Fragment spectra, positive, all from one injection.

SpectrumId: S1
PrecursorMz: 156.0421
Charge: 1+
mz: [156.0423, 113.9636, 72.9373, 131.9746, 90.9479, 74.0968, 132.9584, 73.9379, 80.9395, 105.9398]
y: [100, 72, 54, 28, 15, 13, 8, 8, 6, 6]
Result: Unassigned. Observed at 7.1 min.

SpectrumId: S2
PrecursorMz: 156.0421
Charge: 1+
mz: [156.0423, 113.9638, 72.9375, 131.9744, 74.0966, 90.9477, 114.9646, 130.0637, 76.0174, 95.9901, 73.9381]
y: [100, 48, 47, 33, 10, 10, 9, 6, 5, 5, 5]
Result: Not annotated. Observed at 8.1 min.

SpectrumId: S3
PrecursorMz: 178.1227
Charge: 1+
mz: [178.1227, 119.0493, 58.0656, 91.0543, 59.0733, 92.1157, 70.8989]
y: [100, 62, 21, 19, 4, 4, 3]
ion: ["precursor", "C8H7O+ (C3H9N lost)", "C3H8N+ (C8H8O lost)", "C7H7+ (C4H9NO lost)", null, null, null]
Result: The ion is C11H16NO+. Likely class: Benzene and substituted derivatives. Observed at 9.7 min.
Possible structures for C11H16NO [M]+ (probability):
(3-formylphenyl)methyl-trimethylazanium, C[N+](C)(C)Cc1cccc(C=O)c1 (18%)
(2-formylphenyl)methyl-trimethylazanium, C[N+](C)(C)Cc1ccccc1C=O (18%)
trimethyl(phenacyl)azanium, C[N+](C)(C)CC(=O)c1ccccc1 (16%)
(4-formylphenyl)methyl-trimethylazanium, C[N+](C)(C)Cc1ccc(C=O)cc1 (4%)
something else (44%)

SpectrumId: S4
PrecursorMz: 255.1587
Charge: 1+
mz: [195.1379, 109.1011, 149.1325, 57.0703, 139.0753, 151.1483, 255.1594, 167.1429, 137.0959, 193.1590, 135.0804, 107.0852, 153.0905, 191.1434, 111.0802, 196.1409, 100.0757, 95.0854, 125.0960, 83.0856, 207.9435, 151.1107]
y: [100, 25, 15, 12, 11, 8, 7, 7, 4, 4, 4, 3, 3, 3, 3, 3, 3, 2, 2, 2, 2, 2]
ion: ["C12H19O2+ (C2H4O2 lost)", "C8H13+ (C6H10O4 lost)", "C11H17+ (C3H6O4 lost)", "C4H9+ (C10H14O4 lost)", "C8H11O2+ (C6H12O2 lost)", "C11H19+ (C3H4O4 lost)", "precursor", "C11H19O+ (C3H4O3 lost)", "C9H13O+ (C5H10O3 lost)", null, null, null, null, null, null, null, null, null, null, null, null, null]
Result: C14H23O4+; most likely C14H22O4 as [M+H]+. No structure assigned. Observed at 10.3 min.

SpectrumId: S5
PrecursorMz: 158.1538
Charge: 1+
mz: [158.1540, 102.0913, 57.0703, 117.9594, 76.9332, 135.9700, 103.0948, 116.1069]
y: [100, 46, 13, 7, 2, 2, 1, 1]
ion: ["precursor", "C5H12NO+ (C4H8 lost)", "C4H9+ (C5H11NO lost)", null, null, null, null, null]
Result: C9H20NO+; most likely C9H19NO as [M+H]+. No structure assigned. Observed at 10.3 min.

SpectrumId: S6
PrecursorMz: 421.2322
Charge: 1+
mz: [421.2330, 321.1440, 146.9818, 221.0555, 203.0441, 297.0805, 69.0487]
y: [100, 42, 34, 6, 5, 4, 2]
ion: ["precursor", "C12H27NaO6P+ (C6H12O lost)", "C2H5NaO4P+", "C6H15NaO5P+", "C6H13NaO4P+", null, null]
Result: C18H39NaO7P+; most likely C18H39O7P as [M+Na]+. No structure assigned. Likely class: Organic phosphoric acids and derivatives. Observed at 10.6 min.
Possible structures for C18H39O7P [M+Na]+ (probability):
Tri(butoxyethyl)phosphate, CCCCOCCOP(=O)(OCCOCCCC)OCCOCCCC (10%)
something else (90%)

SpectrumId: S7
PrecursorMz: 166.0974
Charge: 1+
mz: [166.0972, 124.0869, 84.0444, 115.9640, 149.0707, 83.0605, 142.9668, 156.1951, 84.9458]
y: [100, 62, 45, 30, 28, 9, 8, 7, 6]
ion: ["precursor", "C6H10N3+ (C2H2O lost)", "C4H6NO+ (C4H6N2 lost)", null, "C8H9N2O+ (NH3 lost)", "C4H7N2+ (C4H5NO lost)", null, null, null]
Result: The ion is C8H12N3O+. Observed at 13.7 min.

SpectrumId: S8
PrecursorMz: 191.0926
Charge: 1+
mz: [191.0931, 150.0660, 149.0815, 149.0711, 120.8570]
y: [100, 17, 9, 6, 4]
ion: ["precursor", "C7H8N3O+ (C2H3N lost)", "C7H9N4+ (C2H2O lost)", "C8H9N2O+ (CH2N2 lost)", null]
Result: The ion is C9H11N4O+. Observed at 13.7 min.

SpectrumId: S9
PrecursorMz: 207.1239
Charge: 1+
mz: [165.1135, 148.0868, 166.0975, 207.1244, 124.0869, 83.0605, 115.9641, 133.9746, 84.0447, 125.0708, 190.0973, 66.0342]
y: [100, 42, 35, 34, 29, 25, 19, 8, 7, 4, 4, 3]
ion: ["C8H13N4+ (C2H2O lost)", "C8H10N3+ (C2H5NO lost)", "C8H12N3O+ (C2H3N lost)", "precursor", "C6H10N3+ (C4H5NO lost)", "C4H7N2+ (C6H8N2O lost)", null, null, "C4H6NO+ (C6H9N3 lost)", "C6H9N2O+ (C4H6N2 lost)", null, null]
Result: The ion is C10H15N4O+. Observed at 13.8 min.

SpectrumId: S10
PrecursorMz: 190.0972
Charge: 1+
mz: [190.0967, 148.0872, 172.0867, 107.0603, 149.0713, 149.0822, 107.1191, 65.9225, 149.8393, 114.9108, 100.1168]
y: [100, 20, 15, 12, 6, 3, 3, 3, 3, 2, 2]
ion: ["precursor", "C8H10N3+ (C2H2O lost)", "C10H10N3+ (H2O lost)", "C6H7N2+ (C4H5NO lost)", "C8H9N2O+ (C2H3N lost)", null, null, null, null, null, null]
Result: The ion is C10H12N3O+. Observed at 13.8 min.

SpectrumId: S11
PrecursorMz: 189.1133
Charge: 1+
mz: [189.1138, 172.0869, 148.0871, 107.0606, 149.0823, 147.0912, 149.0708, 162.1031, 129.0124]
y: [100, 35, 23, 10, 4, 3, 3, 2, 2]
ion: ["precursor", "C10H10N3+ (NH3 lost)", "C8H10N3+ (C2H3N lost)", "C6H7N2+ (C4H6N2 lost)", "C7H9N4+ (C3H4 lost)", "C9H11N2+ (CH2N2 lost)", null, "C9H12N3+ (HCN lost)", null]
Result: The ion is C10H13N4+. Observed at 13.8 min.

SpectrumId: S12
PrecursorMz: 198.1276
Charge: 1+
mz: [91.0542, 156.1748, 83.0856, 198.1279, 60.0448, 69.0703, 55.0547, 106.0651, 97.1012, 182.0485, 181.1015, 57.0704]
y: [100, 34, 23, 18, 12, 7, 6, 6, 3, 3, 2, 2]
ion: ["C7H7+ (C7H9N lost)", null, "C6H11+ (C8H5N lost)", "precursor", null, "C5H9+ (C9H7N lost)", "C4H7+ (C10H9N lost)", "C7H8N+ (C7H8 lost)", null, null, null, null]
Result: The ion is C14H16N+. Likely class: Benzene and substituted derivatives. Observed at 13.8 min.

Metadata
MS platform: Q Exactive
Run type: blank
Method: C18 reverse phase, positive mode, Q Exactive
Study: ONR Primary - Stool
